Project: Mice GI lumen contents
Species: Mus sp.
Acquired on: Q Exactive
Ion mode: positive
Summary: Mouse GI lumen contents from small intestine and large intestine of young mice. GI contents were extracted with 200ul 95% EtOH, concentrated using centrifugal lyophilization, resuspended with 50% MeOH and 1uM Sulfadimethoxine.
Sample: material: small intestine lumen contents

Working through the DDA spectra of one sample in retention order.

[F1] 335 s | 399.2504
strong (>30%): 55.055 [C4H7+] 57.070 [C4H9+] 85.028 [C4H5O2+] 101.096 [C6H13O+] 199.073 [C6H16O5P+] 299.161 [C12H28O6P+]
medium (5-30%): 59.050 [C3H7O+] 60.081 64.978 71.086 [C5H11+] 80.948 83.086 [C6H11+] 90.977 98.984 [H4O4P+] 128.953 143.010 [C2H8O5P+] 357.255 399.251 [C18H40O7P+ (precursor)]
What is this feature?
The ion is C18H40O7P+. Class: Organic phosphoric acids and derivatives. (p = 1.00)

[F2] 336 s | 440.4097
strong (>30%): 283.263 [C18H35O2+] 340.321 [C21H42NO2+] 440.409 [C27H54NO3+ (precursor)]
medium (5-30%): 57.070 [C4H9+] 62.060 [C2H8NO+] 84.081 [C5H10N+] 85.065 [C5H9O+] 90.977 102.091 [C5H12NO+] 119.086 [C9H11+] 123.117 [C9H15+] 158.964 284.266 300.290 [C18H38NO2+] 341.324
weak (<5%): 81.070 [C6H9+] 83.086 [C6H11+] 226.952
Annotation?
Likely formula C27H53NO3 ([M+H]+, ion C27H54NO3+). (p = 0.95).
Possible structures for C27H53NO3 [M+H]+ (probability): 20% CCCCCCCCCCCCCCCC(=O)OCCN1C(C)(C)CC(O)CC1(C)C (in silico) | 80% other

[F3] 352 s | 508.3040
strong (>30%): 88.039 [C3H6NO2+] 155.010 [C3H8O5P+] 367.320 [C23H43O3+]
medium (5-30%): 62.060 [C2H8NO+] 69.070 [C5H9+] 70.029 [C3H4NO+] 81.070 [C6H9+] 90.977 95.085 [C7H11+] 97.101 [C7H13+] 109.101 [C8H13+] 138.002 145.938 149.983 158.964 336.326 [C22H42NO+] 368.323 466.363
Annotation?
Likely formula C24H46NO8P ([M+H]+, ion C24H47NO8P+). Class: Glycerophospholipids. (p = 0.91)

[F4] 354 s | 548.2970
strong (>30%): 104.107 [C5H14NO+] 184.074
medium (5-30%): 57.070 [C4H9+] 71.086 [C5H11+] 86.097 [C5H12N+] 89.060 [C4H9O2+] 105.110 120.966 125.000 195.003 [C3H9NaO6P+] 207.998 [C3H8NNaO6P+] 341.305 [C21H41O3+] 342.309 443.253 [C21H41NaO6P+] 461.264 [C21H43NaO7P+ loss of C3H5NO2] 462.267 548.297 [C24H48NNaO9P+ (precursor)]
weak (<5%): 64.978
What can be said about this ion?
The ion is C24H48NNaO9P+. Class: Glycerophospholipids. (p = 0.93)

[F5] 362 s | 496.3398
strong (>30%): 355.321 [C22H43O3+] 356.324
medium (5-30%): 57.070 [C4H9+] 62.060 [C2H8NO+] 69.070 [C5H9+] 71.086 [C5H11+] 81.070 [C6H9+] 83.086 [C6H11+] 85.101 [C6H13+] 89.060 90.116 91.892 104.107 [C5H14NO+] 151.111 [C10H15O+] 155.010 [C3H8O5P+] 184.073 [C5H15NO4P+] 324.326 [C21H42NO+] 434.418
Which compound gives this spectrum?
The ion is C24H51NO7P+. Class: Glycerophospholipids. (p = 1.00)

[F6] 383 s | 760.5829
strong (>30%): 184.074 [C5H15NO4P+]
medium (5-30%): 86.096 [C5H12N+] 89.060 133.086 185.077
weak (<5%): 102.988 125.000 [C2H6O4P+] 158.964 177.112 226.952 500.256
Annotation?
[M+H]+ of PC 34:1, C42H82NO8P (rule-based lipid annotation).

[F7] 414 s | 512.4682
strong (>30%): 85.028 [C4H5O2+]
medium (5-30%): 60.081 [C3H10N+] 89.060 133.086 256.264 [C16H34NO+] 283.263 [C18H35O2+] 512.469 [C31H62NO4+ (precursor)]
weak (<5%): 57.070 64.084 90.908 144.832 149.888 213.852 246.125
Best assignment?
The ion is C31H62NO4+. Class: Fatty Acyls. (p = 0.99)

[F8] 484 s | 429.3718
strong (>30%): 165.091 [C10H13O2+]
medium (5-30%): 57.070 [C4H9+] 71.086 [C5H11+] 85.101 [C6H13+] 90.977 95.086 [C7H11+] 149.096 [C10H13O+] 158.964 163.111 [C11H15O+] 164.083 166.094 175.112 [C12H15O+] 177.091 [C11H13O2+] 191.107 [C12H15O2+] 205.122 [C13H17O2+] 219.138 [C14H19O2+] 226.951 429.372 [C29H49O2+ (precursor)]
Identity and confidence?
The ion is C29H49O2+. Class: Prenol lipids. (p = 0.98).
Possible structures for C29H48O2 [M+H]+ (probability): 26% Cc1c(C)c2c(c(C)c1O)CCC(C)(C=CCC(C)CCCC(C)CCCC(C)C)O2 | 74% other
